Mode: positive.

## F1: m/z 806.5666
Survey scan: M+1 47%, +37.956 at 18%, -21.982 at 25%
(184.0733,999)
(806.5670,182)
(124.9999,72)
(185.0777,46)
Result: Ion C46H81NO8P+, likely [M+H]+ of C46H80NO8P; structure open. Class: Glycerophospholipids. (p = 0.94). RT 2.0 min. Energy setting: 15.
Annotated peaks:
- 806.5670 precursor
- 184.0733 C5H15NO4P+
- 124.9999 C2H6O4P+

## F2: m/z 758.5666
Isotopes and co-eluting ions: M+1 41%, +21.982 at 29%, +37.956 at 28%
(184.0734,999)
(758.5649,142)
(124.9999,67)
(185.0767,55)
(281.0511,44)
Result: PC 34:2, C42H80NO8P, [M+H]+; phosphatidylcholine by its class-specific fragments. Only the total of carbons and double bonds is known. RT 2.1 min. Energy setting: 15.
Annotated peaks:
- 758.5649 precursor
- 184.0734 C5H15NO4P+
- 124.9999 C2H6O4P+

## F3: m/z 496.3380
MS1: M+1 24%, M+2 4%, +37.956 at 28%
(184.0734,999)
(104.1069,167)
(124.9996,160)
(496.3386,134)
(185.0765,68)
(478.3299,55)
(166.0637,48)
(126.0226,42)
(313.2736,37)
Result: Fragments are those of a lysophosphatidylcholine. Mass fits LPC 16:0, C24H50NO7P, as [M+H]+. The spectrum gives chain length, not branching or attachment site. RT 2.1 min. Energy setting: 15.
Annotated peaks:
- 496.3386 precursor
- 478.3299 C24H49NO6P+
- 184.0734 C5H15NO4P+
- 166.0637 C5H13NO3P+
- 124.9996 C2H6O4P+
- 104.1069 C5H14NO+

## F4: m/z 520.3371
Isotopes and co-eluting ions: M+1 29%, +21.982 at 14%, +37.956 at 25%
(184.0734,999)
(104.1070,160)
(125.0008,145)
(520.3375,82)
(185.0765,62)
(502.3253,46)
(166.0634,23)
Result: [M+H]+ of LPC 18:2, C26H50NO7P (rule-based lipid annotation). RT 2.2 min. Energy setting: 15.
Annotated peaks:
- 520.3375 precursor
- 184.0734 C5H15NO4P+
- 125.0008 C2H6O4P+
- 104.1070 C5H14NO+

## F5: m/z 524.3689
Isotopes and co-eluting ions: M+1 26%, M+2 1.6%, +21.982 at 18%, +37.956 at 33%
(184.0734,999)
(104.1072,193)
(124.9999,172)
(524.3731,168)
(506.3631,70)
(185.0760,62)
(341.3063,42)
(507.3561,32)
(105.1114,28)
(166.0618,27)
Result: lysophosphatidylcholine; LPC 18:0; C26H54NO7P; [M+H]+. RT 2.2 min. Energy setting: 15.
Annotated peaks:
- 524.3731 precursor
- 506.3631 C26H53NO6P+
- 341.3063 C21H41O3+
- 184.0734 C5H15NO4P+
- 124.9999 C2H6O4P+
- 104.1072 C5H14NO+

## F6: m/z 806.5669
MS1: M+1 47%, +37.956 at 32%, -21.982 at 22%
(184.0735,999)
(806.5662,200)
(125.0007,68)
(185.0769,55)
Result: Ion C46H81NO8P+, likely [M+H]+ of C46H80NO8P; structure open. Class: Glycerophospholipids. (p = 0.94). RT 2.3 min. Energy setting: 15.
Annotated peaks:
- 806.5662 precursor
- 184.0735 C5H15NO4P+
- 125.0007 C2H6O4P+

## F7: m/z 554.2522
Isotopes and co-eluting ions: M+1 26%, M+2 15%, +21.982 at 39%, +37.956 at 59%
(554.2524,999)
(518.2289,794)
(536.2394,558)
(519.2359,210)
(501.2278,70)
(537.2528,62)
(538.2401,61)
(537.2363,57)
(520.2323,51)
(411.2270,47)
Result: Level 4: C27H32FN7O5 | [M+H]+. RT 2.3 min. Energy setting: 15.
Annotated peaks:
- 554.2524 precursor
- 536.2394 C27H31FN7O4+
- 520.2323 C26H30N7O5+
- 519.2359 C27H31N6O5+

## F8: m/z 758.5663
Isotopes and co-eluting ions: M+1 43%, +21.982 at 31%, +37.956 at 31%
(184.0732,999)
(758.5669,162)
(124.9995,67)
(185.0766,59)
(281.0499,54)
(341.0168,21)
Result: phosphatidylcholine; PC 34:2; C42H80NO8P; [M+H]+. RT 2.4 min. Energy setting: 15.
Annotated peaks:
- 758.5669 precursor
- 184.0732 C5H15NO4P+
- 124.9995 C2H6O4P+

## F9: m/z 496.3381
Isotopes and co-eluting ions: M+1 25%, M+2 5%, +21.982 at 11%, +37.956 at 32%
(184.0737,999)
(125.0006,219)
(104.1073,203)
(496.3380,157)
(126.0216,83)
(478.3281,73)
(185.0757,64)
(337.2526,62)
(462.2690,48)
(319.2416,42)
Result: Fragments are those of a lysophosphatidylcholine. Mass fits LPC 16:0, C24H50NO7P, as [M+H]+. The spectrum gives chain length, not branching or attachment site. RT 2.4 min. Energy setting: 15.
Annotated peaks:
- 496.3380 precursor
- 478.3281 C24H49NO6P+
- 337.2526 C17H38O4P+
- 319.2416 C17H36O3P+
- 184.0737 C5H15NO4P+
- 125.0006 C2H6O4P+
- 104.1073 C5H14NO+

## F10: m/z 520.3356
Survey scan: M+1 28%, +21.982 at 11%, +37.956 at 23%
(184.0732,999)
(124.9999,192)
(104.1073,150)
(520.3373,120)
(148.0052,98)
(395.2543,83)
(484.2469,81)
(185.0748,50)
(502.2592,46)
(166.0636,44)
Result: Level 3: LPC 18:2 | C26H50NO7P | [M+H]+. RT 2.5 min. Energy setting: 15.
Annotated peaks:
- 520.3373 precursor
- 395.2543 C19H40O6P+
- 184.0732 C5H15NO4P+
- 166.0636 C5H13NO3P+
- 124.9999 C2H6O4P+
- 104.1073 C5H14NO+

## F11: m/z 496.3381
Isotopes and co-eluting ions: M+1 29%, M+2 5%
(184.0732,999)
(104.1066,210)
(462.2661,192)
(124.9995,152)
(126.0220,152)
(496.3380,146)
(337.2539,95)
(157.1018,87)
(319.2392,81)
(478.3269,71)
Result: Level 3: LPC 16:0 | C24H50NO7P | [M+H]+. RT 2.7 min. Energy setting: 15.
Annotated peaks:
- 496.3380 precursor
- 319.2392 C17H36O3P+
- 184.0732 C5H15NO4P+
- 157.1018 C12H13+
- 124.9995 C2H6O4P+
- 104.1066 C5H14NO+

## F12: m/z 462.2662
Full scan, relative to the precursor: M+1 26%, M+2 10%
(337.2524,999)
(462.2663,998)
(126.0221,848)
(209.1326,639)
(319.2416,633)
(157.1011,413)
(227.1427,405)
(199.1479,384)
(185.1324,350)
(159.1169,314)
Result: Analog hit: Taurodeoxycholic acid | CC(CCC(=O)NCCS(=O)(=O)O)C1CCC2C3CCC4CC(O)CCC4(C)C3CC(O)C12C | [M+H-2H2O]+ | delta -2.0157 | -H2. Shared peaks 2, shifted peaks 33. That gives C26H40NO4S+. The scaffold is a hypothesis. RT 2.8 min. Energy setting: 15.
Annotated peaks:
- 462.2663 precursor
- 337.2524 C24H33O+
- 319.2416 C24H31+
- 227.1427 C16H19O+
- 209.1326 C16H17+
- 199.1479 C15H19+
- 185.1324 C14H17+
- 159.1169 C12H15+
- 157.1011 C12H13+
- 126.0221 C2H8NO3S+

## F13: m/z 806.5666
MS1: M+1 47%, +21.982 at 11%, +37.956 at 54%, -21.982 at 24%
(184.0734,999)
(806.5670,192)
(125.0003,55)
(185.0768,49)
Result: Ion C46H81NO8P+, likely [M+H]+ of C46H80NO8P; structure open. Class: Glycerophospholipids. (p = 0.94). RT 2.9 min. Energy setting: 15.
Annotated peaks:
- 806.5670 precursor
- 184.0734 C5H15NO4P+
- 125.0003 C2H6O4P+

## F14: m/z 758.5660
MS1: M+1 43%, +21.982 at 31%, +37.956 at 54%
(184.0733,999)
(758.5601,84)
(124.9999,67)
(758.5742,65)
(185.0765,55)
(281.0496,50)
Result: Level 3: PC 34:2 | C42H80NO8P | [M+H]+. RT 2.9 min. Energy setting: 15.
Annotated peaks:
- 758.5742 precursor
- 184.0733 C5H15NO4P+
- 124.9999 C2H6O4P+

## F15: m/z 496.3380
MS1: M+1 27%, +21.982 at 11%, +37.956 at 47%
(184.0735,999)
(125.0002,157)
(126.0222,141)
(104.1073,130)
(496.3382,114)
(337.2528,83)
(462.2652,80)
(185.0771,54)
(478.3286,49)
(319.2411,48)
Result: Lipid: LPC 16:0 (C24H50NO7P, [M+H]+). RT 3.0 min. Energy setting: 15.
Annotated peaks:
- 496.3382 precursor
- 478.3286 C24H49NO6P+
- 319.2411 C17H36O3P+
- 184.0735 C5H15NO4P+
- 125.0002 C2H6O4P+
- 104.1073 C5H14NO+

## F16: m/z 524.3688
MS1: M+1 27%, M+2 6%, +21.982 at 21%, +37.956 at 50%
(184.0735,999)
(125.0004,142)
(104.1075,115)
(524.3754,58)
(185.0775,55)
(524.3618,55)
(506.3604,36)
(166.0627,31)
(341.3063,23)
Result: lysophosphatidylcholine; LPC 18:0; C26H54NO7P; [M+H]+. RT 3.0 min. Energy setting: 15.
Annotated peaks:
- 524.3754 precursor
- 184.0735 C5H15NO4P+
- 125.0004 C2H6O4P+
- 104.1075 C5H14NO+

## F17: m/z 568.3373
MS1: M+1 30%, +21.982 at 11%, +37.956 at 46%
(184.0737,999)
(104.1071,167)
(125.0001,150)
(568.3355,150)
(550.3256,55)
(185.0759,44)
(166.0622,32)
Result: lysophosphatidylcholine; LPC 22:6; C30H50NO7P; [M+H]+. The chain is known only by its carbons and double bonds. RT 3.0 min. Energy setting: 15.
Annotated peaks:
- 568.3355 precursor
- 184.0737 C5H15NO4P+
- 125.0001 C2H6O4P+
- 104.1071 C5H14NO+

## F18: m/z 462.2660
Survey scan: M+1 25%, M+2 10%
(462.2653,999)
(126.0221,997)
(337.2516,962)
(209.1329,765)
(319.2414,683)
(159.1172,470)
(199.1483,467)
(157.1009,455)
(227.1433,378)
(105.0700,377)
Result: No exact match. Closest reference: Taurodeoxycholic acid, CC(CCC(=O)NCCS(=O)(=O)O)C1CCC2C3CCC4CC(O)CCC4(C)C3CC(O)C12C ([M+H-2H2O]+ 464.2829), shifted by -2.0157 (-H2). 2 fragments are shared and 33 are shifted. That gives C26H40NO4S+. The formula is firmer than the structure. RT 3.1 min. Energy setting: 15.
Annotated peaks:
- 462.2653 precursor
- 337.2516 C24H33O+
- 319.2414 C24H31+
- 227.1433 C16H19O+
- 209.1329 C16H17+
- 199.1483 C15H19+
- 159.1172 C12H15+
- 157.1009 C12H13+
- 126.0221 C2H8NO3S+
- 105.0700 C8H9+

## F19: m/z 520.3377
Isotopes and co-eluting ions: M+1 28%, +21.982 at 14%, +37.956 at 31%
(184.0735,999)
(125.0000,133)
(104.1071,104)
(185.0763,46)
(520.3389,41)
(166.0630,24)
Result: lysophosphatidylcholine; LPC 18:2; C26H50NO7P; [M+H]+. The chain is known only by its carbons and double bonds. RT 3.1 min. Energy setting: 15.
Annotated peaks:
- 520.3389 precursor
- 184.0735 C5H15NO4P+
- 125.0000 C2H6O4P+
- 104.1071 C5H14NO+

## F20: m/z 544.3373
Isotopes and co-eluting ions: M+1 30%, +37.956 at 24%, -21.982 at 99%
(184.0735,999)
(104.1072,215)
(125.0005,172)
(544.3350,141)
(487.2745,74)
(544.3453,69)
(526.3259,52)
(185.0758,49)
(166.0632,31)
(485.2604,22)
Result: Lipid: LPC 20:4 (C28H50NO7P, [M+H]+). Double-bond position and branching are not determined. RT 3.1 min. Energy setting: 15.
Annotated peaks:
- 544.3453 precursor
- 544.3350 precursor
- 184.0735 C5H15NO4P+
- 125.0005 C2H6O4P+
- 104.1072 C5H14NO+

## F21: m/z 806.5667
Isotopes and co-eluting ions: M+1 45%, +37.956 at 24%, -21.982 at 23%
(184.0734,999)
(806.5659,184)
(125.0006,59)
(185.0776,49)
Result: Ion C46H81NO8P+, likely [M+H]+ of C46H80NO8P; structure open. Class: Glycerophospholipids. (p = 0.94). RT 3.2 min. Energy setting: 15.
Annotated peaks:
- 806.5659 precursor
- 184.0734 C5H15NO4P+
- 125.0006 C2H6O4P+

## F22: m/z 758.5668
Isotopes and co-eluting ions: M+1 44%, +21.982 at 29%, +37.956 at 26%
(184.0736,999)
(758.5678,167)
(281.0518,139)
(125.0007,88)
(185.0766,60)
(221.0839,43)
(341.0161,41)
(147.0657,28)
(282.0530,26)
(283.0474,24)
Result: [M+H]+ of PC 34:2, C42H80NO8P (rule-based lipid annotation). RT 3.2 min. Energy setting: 15.
Annotated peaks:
- 758.5678 precursor
- 184.0736 C5H15NO4P+
- 125.0007 C2H6O4P+

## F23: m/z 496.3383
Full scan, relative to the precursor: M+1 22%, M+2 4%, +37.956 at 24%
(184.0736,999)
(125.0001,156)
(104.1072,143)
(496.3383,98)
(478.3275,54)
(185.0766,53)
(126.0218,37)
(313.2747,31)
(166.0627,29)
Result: Fragments are those of a lysophosphatidylcholine. Mass fits LPC 16:0, C24H50NO7P, as [M+H]+. The spectrum gives chain length, not branching or attachment site. RT 3.3 min. Energy setting: 15.
Annotated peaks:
- 496.3383 precursor
- 478.3275 C24H49NO6P+
- 184.0736 C5H15NO4P+
- 125.0001 C2H6O4P+
- 104.1072 C5H14NO+

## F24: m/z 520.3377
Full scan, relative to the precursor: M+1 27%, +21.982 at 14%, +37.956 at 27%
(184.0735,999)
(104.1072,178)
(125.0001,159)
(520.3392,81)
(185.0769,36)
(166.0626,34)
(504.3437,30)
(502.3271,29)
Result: Fragments are those of a lysophosphatidylcholine. Mass fits LPC 18:2, C26H50NO7P, as [M+H]+. The chain is known only by its carbons and double bonds. RT 3.3 min. Energy setting: 15.
Annotated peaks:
- 520.3392 precursor
- 184.0735 C5H15NO4P+
- 125.0001 C2H6O4P+
- 104.1072 C5H14NO+

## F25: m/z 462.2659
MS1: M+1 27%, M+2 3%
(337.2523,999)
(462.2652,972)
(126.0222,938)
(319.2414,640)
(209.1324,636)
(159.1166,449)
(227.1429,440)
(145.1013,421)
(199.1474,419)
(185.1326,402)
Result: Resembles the [M+H-2H2O]+ spectrum of Taurodeoxycholic acid (CC(CCC(=O)NCCS(=O)(=O)O)C1CCC2C3CCC4CC(O)CCC4(C)C3CC(O)C12C, m/z 464.2829); the precursor differs by -H2. (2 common, 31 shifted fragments) Ion formula C26H40NO4S+. Treat the relationship as a lead only. RT 3.4 min. Energy setting: 15.
Annotated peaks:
- 462.2652 precursor
- 337.2523 C24H33O+
- 319.2414 C24H31+
- 227.1429 C16H19O+
- 209.1324 C16H17+
- 199.1474 C15H19+
- 185.1326 C14H17+
- 159.1166 C12H15+
- 145.1013 C11H13+
- 126.0222 C2H8NO3S+

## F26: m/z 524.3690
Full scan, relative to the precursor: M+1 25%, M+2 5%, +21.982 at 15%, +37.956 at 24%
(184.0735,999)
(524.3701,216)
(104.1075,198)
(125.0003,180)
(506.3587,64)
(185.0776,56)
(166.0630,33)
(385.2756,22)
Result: [M+H]+ of LPC 18:0, C26H54NO7P (rule-based lipid annotation). RT 3.6 min. Energy setting: 15.
Annotated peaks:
- 524.3701 precursor
- 506.3587 C26H53NO6P+
- 184.0735 C5H15NO4P+
- 125.0003 C2H6O4P+
- 104.1075 C5H14NO+

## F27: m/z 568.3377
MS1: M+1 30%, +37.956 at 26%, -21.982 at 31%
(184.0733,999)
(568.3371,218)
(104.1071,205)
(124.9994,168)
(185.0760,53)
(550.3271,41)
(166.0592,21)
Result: Lipid: LPC 22:6 (C30H50NO7P, [M+H]+). RT 3.6 min. Energy setting: 15.
Annotated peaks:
- 568.3371 precursor
- 550.3271 C30H49NO6P+
- 184.0733 C5H15NO4P+
- 124.9994 C2H6O4P+
- 104.1071 C5H14NO+

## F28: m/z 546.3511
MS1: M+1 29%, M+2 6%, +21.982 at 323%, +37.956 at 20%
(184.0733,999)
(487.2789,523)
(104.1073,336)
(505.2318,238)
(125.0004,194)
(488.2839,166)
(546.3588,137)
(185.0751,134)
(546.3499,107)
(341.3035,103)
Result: The ion is C26H54NNaO7P+. Class: Glycerophospholipids. (p = 0.98). RT 3.6 min. Energy setting: 15.
Annotated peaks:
- 546.3588 precursor
- 546.3499 precursor
- 487.2789 C23H45NaO7P+
- 104.1073 C5H14NO+

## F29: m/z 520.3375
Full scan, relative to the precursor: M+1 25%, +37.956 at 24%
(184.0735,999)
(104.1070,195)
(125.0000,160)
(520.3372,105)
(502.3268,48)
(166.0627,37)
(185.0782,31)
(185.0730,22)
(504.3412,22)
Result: lysophosphatidylcholine; LPC 18:2; C26H50NO7P; [M+H]+. RT 3.6 min. Energy setting: 15.
Annotated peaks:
- 520.3372 precursor
- 184.0735 C5H15NO4P+
- 125.0000 C2H6O4P+
- 104.1070 C5H14NO+

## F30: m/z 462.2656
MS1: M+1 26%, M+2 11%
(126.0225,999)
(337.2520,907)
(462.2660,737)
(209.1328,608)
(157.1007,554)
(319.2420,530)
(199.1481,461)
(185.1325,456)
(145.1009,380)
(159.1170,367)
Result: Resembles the [M+H-2H2O]+ spectrum of Taurodeoxycholic acid (CC(CCC(=O)NCCS(=O)(=O)O)C1CCC2C3CCC4CC(O)CCC4(C)C3CC(O)C12C, m/z 464.2829); the precursor differs by -H2. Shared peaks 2, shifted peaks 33. Ion formula C26H40NO4S+. Treat the relationship as a lead only. RT 3.6 min. Energy setting: 15.
Annotated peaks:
- 462.2660 precursor
- 337.2520 C24H33O+
- 319.2420 C24H31+
- 209.1328 C16H17+
- 199.1481 C15H19+
- 185.1325 C14H17+
- 159.1170 C12H15+
- 157.1007 C12H13+
- 145.1009 C11H13+
- 126.0225 C2H8NO3S+

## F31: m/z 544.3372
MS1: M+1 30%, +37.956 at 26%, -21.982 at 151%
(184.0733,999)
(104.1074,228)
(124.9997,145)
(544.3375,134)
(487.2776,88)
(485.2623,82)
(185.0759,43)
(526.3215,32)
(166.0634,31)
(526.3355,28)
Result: Lipid LPC 20:4 (C28H50NO7P, [M+H]+); chains and positions are not fixed. (p = 0.90). RT 3.7 min. Energy setting: 15.
Annotated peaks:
- 544.3375 precursor
- 184.0733 C5H15NO4P+
- 124.9997 C2H6O4P+
- 104.1074 C5H14NO+

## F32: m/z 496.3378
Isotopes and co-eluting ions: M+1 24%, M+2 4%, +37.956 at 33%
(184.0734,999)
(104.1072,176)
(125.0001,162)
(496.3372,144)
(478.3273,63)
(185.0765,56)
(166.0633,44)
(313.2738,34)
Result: lysophosphatidylcholine; LPC 16:0; C24H50NO7P; [M+H]+. RT 3.8 min. Energy setting: 15.
Annotated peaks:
- 496.3372 precursor
- 478.3273 C24H49NO6P+
- 184.0734 C5H15NO4P+
- 166.0633 C5H13NO3P+
- 125.0001 C2H6O4P+
- 104.1072 C5H14NO+

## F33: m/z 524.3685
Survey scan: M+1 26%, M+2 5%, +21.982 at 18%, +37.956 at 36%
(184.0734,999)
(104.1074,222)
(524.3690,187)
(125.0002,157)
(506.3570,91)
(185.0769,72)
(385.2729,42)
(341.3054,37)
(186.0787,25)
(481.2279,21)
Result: [M+H]+ of LPC 18:0, C26H54NO7P (rule-based lipid annotation). Branching and the place of the chain on the backbone are not determined. RT 3.8 min. Energy setting: 15.
Annotated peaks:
- 524.3690 precursor
- 385.2729 C18H42O6P+
- 184.0734 C5H15NO4P+
- 125.0002 C2H6O4P+
- 104.1074 C5H14NO+

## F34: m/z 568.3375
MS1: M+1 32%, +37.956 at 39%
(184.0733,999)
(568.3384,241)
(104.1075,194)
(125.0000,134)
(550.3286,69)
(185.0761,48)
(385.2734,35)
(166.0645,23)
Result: [M+H]+ of LPC 22:6, C30H50NO7P (rule-based lipid annotation). The chain is known only by its carbons and double bonds. RT 3.9 min. Energy setting: 15.
Annotated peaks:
- 568.3384 precursor
- 550.3286 C30H49NO6P+
- 184.0733 C5H15NO4P+
- 125.0000 C2H6O4P+
- 104.1075 C5H14NO+

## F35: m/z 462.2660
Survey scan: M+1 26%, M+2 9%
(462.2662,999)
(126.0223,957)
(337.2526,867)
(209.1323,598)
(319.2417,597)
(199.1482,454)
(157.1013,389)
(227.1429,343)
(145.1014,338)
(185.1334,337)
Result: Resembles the [M+H-2H2O]+ spectrum of Taurodeoxycholic acid (CC(CCC(=O)NCCS(=O)(=O)O)C1CCC2C3CCC4CC(O)CCC4(C)C3CC(O)C12C, m/z 464.2829); the precursor differs by -H2. 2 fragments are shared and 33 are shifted. Ion formula C26H40NO4S+. The formula is firmer than the structure. RT 3.9 min. Energy setting: 15.
Annotated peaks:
- 462.2662 precursor
- 337.2526 C24H33O+
- 319.2417 C24H31+
- 227.1429 C16H19O+
- 209.1323 C16H17+
- 199.1482 C15H19+
- 185.1334 C14H17+
- 157.1013 C12H13+
- 145.1014 C11H13+
- 126.0223 C2H8NO3S+

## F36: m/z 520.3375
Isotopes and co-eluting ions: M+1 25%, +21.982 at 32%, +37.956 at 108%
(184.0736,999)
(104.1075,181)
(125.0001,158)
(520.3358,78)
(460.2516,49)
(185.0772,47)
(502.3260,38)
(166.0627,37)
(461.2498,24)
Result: LPC 18:2, C26H50NO7P, [M+H]+; lysophosphatidylcholine by its class-specific fragments. Double-bond position and branching are not determined. RT 3.9 min. Energy setting: 15.
Annotated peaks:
- 520.3358 precursor
- 184.0736 C5H15NO4P+
- 125.0001 C2H6O4P+
- 104.1075 C5H14NO+

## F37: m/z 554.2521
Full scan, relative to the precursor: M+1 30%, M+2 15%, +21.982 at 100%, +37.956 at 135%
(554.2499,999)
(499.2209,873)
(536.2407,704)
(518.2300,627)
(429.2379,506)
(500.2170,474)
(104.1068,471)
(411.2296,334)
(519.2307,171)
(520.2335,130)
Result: Ion C27H33FN7O5+; neutral C27H32FN7O5, RDBE 15; structure open. RT 4.0 min. Energy setting: 15.
Annotated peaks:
- 554.2499 precursor
- 536.2407 C27H31FN7O4+
- 518.2300 C27H29FN7O3+
- 499.2209 C25H30FN5O5+•
- 104.1068 C5H14NO+

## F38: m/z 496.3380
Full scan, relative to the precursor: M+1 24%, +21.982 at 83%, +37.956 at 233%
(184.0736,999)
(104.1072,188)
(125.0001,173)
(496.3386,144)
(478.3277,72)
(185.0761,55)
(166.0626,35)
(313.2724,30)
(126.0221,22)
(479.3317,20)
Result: Fragments are those of a lysophosphatidylcholine. Mass fits LPC 16:0, C24H50NO7P, as [M+H]+. RT 4.1 min. Energy setting: 15.
Annotated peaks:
- 496.3386 precursor
- 478.3277 C24H49NO6P+
- 184.0736 C5H15NO4P+
- 125.0001 C2H6O4P+
- 104.1072 C5H14NO+

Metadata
Mass spectrometer: Waters SYNAPT G2-S
